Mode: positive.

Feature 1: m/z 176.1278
81.0708   8.9 | 97.0632   39.8 | 98.0152   9.9 | 98.0652   15.4 | 107.8834   9.8 | 137.0589   9.2 | 137.1241   9.1 | 141.0909   100.0 [C8H13O2+ (loss of H2O + NH3)] | 159.1013   66.2 [C8H15O3+ (loss of NH3)] | 176.1262   9.4 [precursor]
Result: The ion is C8H18NO3+. Retention time: 1.7 min.

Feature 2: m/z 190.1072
77.9407   11.8 | 81.0655   11.3 | 97.0650   11.3 [C6H9O+ (loss of C2H7NO3)] | 109.0644   18.6 [C7H9O+ (loss of CH7NO3)] | 127.0744   15.3 [C7H11O2+ (loss of CH5NO2)] | 137.0598   33.1 [C8H9O2+ (loss of 2 H2O + NH3)] | 144.0030   12.0 | 171.1154   11.3 | 173.0809   100.0 [C8H13O4+ (loss of NH3)] | 190.1068   30.7 [precursor]
Result: The ion is C8H16NO4+. Retention time: 1.8 min.

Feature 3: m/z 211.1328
95.0478   14.8 [C6H7O+] | 99.0419   32.6 | 105.0324   46.9 [C7H5O+] | 109.0634   25.9 [C7H9O+] | 149.0590   100.0 [C9H9O2+ (loss of C3H10O)] | 151.0404   15.6 | 169.1249   18.8 | 193.0429   17.8 | 195.1158   22.0 | 211.1307   27.1 [precursor]
Result: The ion is C12H19O3+. Retention time: 2.1 min.

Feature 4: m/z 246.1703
95.0472   34.1 | 99.0429   23.6 [C5H7O2+] | 135.0799   23.6 [C9H11O+] | 153.0904   96.2 [C9H13O2+ (loss of C3H11NO2)] | 167.1026   26.9 | 169.1212   27.1 [C10H17O2+ (loss of C2H7NO2)] | 193.1183   25.6 | 211.1327   100.0 [C12H19O3+ (loss of H2O + NH3)] | 213.1113   30.0 | 229.1430   40.9 [C12H21O4+ (loss of NH3)]
Result: The ion is C12H24NO4+. Retention time: 2.3 min.

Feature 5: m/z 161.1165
81.0726   6.4 | 83.0863   5.7 | 97.1005   39.5 [C7H13+ (loss of CH2O2 + H2O)] | 98.1037   7.9 | 99.0432   5.9 [C5H7O2+ (loss of C3H10O)] | 107.0845   32.1 [C8H11+ (loss of 3 H2O)] | 125.0950   87.1 [C8H13O+ (loss of 2 H2O)] | 134.0571   6.9 | 143.1069   100.0 [C8H15O2+ (loss of H2O)] | 144.1100   14.9
Result: C8H17O3+; most likely C8H16O3 as [M+H]+. No structure assigned. Retention time: 2.7 min.
Ranked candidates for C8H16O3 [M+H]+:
  3-Hydroxyoctanoic acid, CCCCCC(O)CC(=O)O (0.26)
  8-Hydroxyoctanoic acid, O=C(O)CCCCCCCO (0.18)
  7-Hydroxyoctanoic acid, CC(O)CCCCCC(=O)O (0.10)
  none of these (0.46)

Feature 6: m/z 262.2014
109.1012   11.6 [C8H13+] | 123.0793   14.9 [C8H11O+] | 127.1100   21.0 | 191.1427   16.0 [C13H19O+ (loss of H9NO3)] | 209.1531   100.0 [C13H21O2+ (loss of 2 H2O + NH3)] | 210.1561   11.4 | 227.1259   16.7 | 227.1644   77.1 [C13H23O3+ (loss of H2O + NH3)] | 245.0984   15.7 | 245.1744   15.2 [C13H25O4+ (loss of NH3)]
Result: The ion is C13H28NO4+. Retention time: 2.7 min.

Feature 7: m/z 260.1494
149.0975   20.2 | 161.0933   26.9 | 183.1000   57.6 [C10H15O3+ (loss of C2H7NO2)] | 207.1015   39.9 [C12H15O3+ (loss of 2 H2O + NH3)] | 207.1351   22.8 | 209.1520   21.7 | 225.1109   29.7 [C12H17O4+ (loss of H2O + NH3)] | 227.1606   29.4 | 243.1229   100.0 [C12H19O5+ (loss of NH3)] | 260.1506   18.3 [precursor]
Result: The ion is C12H22NO5+. Retention time: 2.8 min.

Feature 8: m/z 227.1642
109.0998   40.4 [C8H13+] | 123.0786   13.8 | 127.1105   54.1 [C8H15O+] | 149.1327   17.4 [C11H17+ (loss of C2H6O3)] | 151.1111   36.3 [C10H15O+ (loss of C3H8O2)] | 169.1207   12.9 [C10H17O2+ (loss of C3H6O)] | 191.1424   23.2 [C13H19O+ (loss of 2 H2O)] | 209.1526   100.0 [C13H21O2+ (loss of H2O)] | 210.1587   18.1 | 227.1634   77.4 [precursor]
Result: The ion is C13H23O3+. Retention time: 2.9 min.

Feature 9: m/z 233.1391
125.0940   8.7 | 133.1010   41.0 [C10H13+] | 151.1116   18.5 [C10H15O+ (loss of CH6O4)] | 161.0947   13.6 [C11H13O+ (loss of H8O4)] | 169.1215   13.3 [C10H17O2+ (loss of CH2O2 + H2O)] | 179.1059   16.7 [C11H15O2+ (loss of 3 H2O)] | 197.1171   31.6 [C11H17O3+ (loss of 2 H2O)] | 198.1224   9.0 | 215.1275   100.0 [C11H19O4+ (loss of H2O)] | 215.1616   9.5
Result: C11H21O5+; most likely C11H20O5 as [M+H]+. No structure assigned. Retention time: 3.1 min.
Ranked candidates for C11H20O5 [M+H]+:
  3-hydroxyundecanedioic acid, O=C(O)CCCCCCCC(O)CC(=O)O (0.19)
  none of these (0.81)

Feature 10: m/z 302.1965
111.0794   13.3 [C7H11O+] | 123.0782   17.1 | 127.0749   16.8 [C7H11O2+] | 191.1064   12.2 [C12H15O2+] | 209.1173   36.4 [C12H17O3+ (loss of C3H11NO2)] | 231.1358   12.6 [C15H19O2+ (loss of H9NO3)] | 249.1476   13.4 [C15H21O3+ (loss of 2 H2O + NH3)] | 250.1537   12.0 | 267.1596   100.0 [C15H23O4+ (loss of H2O + NH3)] | 268.1645   17.2
Result: The ion is C15H28NO5+. Retention time: 3.2 min.

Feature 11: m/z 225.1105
83.0471   15.6 [C3H8NaO+] | 95.0823   13.5 | 99.0415   33.7 [C3H8NaO2+] | 123.0773   18.6 [C6H12NaO+] | 127.0750   100.0 [C7H11O2+ (loss of C3H7NaO2)] | 153.0895   18.3 [C9H13O2+ (loss of CH5NaO2)] | 207.0980   15.5 [C10H16NaO3+ (loss of H2O)] | 207.1345   33.3 | 209.1551   35.5 | 225.1096   54.0 [precursor]
Result: The ion is C10H18NaO4+. This ion alone may not settle the call. Retention time: 3.6 min.

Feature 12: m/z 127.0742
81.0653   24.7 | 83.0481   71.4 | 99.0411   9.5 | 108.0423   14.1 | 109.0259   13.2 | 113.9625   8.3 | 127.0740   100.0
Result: No annotation. Retention time: 3.6 min.

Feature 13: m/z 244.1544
99.0412   9.9 | 135.1215   9.3 | 163.1102   9.8 [C11H15O+ (loss of CH7NO3)] | 181.1194   9.2 | 207.1382   17.0 | 209.1174   9.4 [C12H17O3+ (loss of H2O + NH3)] | 209.1543   13.3 | 225.1487   9.8 | 227.1267   100.0 [C12H19O4+ (loss of NH3)] | 228.1316   14.3
Result: The ion is C12H22NO4+. Retention time: 3.8 min.

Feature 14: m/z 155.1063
85.0272   6.8 [C4H5O2+ (loss of C5H10)] | 93.0694   7.8 [C7H9+ (loss of C2H6O2)] | 95.0843   57.9 [C7H11+ (loss of C2H4O2)] | 109.1000   24.4 [C8H13+ (loss of CH2O2)] | 113.0592   11.3 [C6H9O2+ (loss of C3H6)] | 119.0844   16.8 [C9H11+ (loss of 2 H2O)] | 127.1100   8.8 | 137.0952   24.7 [C9H13O+ (loss of H2O)] | 138.0980   6.3 | 155.1065   100.0 [precursor]
Result: The ion is C9H15O2+. Retention time: 3.8 min.

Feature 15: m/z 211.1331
105.0318   38.8 | 111.0782   10.4 | 113.0599   12.0 [C6H9O2+ (loss of C6H10O)] | 129.0705   9.1 | 149.0588   100.0 [C9H9O2+ (loss of C3H10O)] | 150.0623   36.6 | 193.1203   21.4 [C12H17O2+ (loss of H2O)] | 195.0991   9.5 | 195.1392   18.8 | 211.1320   20.7 [precursor]
Result: The ion is C12H19O3+. Retention time: 4.5 min.

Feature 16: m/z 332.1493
105.0322   10.9 [C7H5O+] | 133.0996   4.8 | 149.0584   100.0 [C9H9O2+] | 150.0634   7.7 | 189.1065   4.3 | 277.2147   5.2 | 278.2179   4.7 | 279.2332   7.3 | 295.2248   7.8 | 297.2411   4.5
Result: The ion is C18H22NO5+. Retention time: 5.4 min.

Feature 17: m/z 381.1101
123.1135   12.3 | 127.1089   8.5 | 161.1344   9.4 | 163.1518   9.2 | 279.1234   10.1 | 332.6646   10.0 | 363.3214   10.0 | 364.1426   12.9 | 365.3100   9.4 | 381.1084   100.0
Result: Unassigned. Retention time: 6.2 min.

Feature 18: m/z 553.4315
89.0582   19.7 | 99.1154   12.1 | 133.0855   47.0 [C6H13O3+] | 177.1120   40.7 [C8H17O4+] | 221.1385   26.2 [C10H21O5+] | 271.2625   18.1 [C17H35O2+] | 315.2896   16.3 [C19H39O3+] | 371.2289   47.0 | 551.3652   12.2 | 553.4310   100.0 [precursor]
Result: C29H61O9+; most likely C29H60O9 as [M+H]+. No structure assigned. Likely class: Organooxygen compounds. Retention time: 6.8 min.
Ranked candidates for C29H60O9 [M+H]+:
  CCCCCCCCCCCCCOCCOCCOCCOCCOCCOCCOCCOCCO (0.36)
  CC(C)CCCCCCCCCCOCCOCCOCCOCCOCCOCCOCCOCCO (0.05)
  none of these (0.59)

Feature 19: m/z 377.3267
85.0990   9.3 | 89.0591   29.2 | 99.1155   9.4 [C7H15+] | 107.0683   11.9 | 127.1481   12.6 [C9H19+] | 133.0855   27.7 | 177.1120   21.9 | 195.1229   74.1 [C8H19O5+] | 363.3101   9.3 [C20H43O5+ (loss of CH2)] | 377.3270   100.0 [precursor]
Result: C21H45O5+; most likely C21H44O5 as [M+H]+. No structure assigned. Likely class: Organooxygen compounds. Retention time: 6.8 min.
Ranked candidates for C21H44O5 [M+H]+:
  2-[2-[2-(2-tridecoxyethoxy)ethoxy]ethoxy]ethanol, CCCCCCCCCCCCCOCCOCCOCCOCCO (0.43)
  2-[2-[2-[2-(11-methyldodecoxy)ethoxy]ethoxy]ethoxy]ethanol, CC(C)CCCCCCCCCCOCCOCCOCCOCCO (0.05)
  none of these (0.52)

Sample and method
Organism or sample type: Homo sapiens
Acquired on: maXis
Study design: Surface skin metabolomics of surfers sampled at different body sites, plus a surfboard sample. Volunteers were each swabbed at nine body sites. The design allows comparison of body sites.
Preparation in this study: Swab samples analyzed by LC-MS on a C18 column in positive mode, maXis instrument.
Material: skin swab, nose
Method: C18 column, positive mode, maXis
Dataset: Surferbiome London
Keywords: surferbiome, american gut
Repository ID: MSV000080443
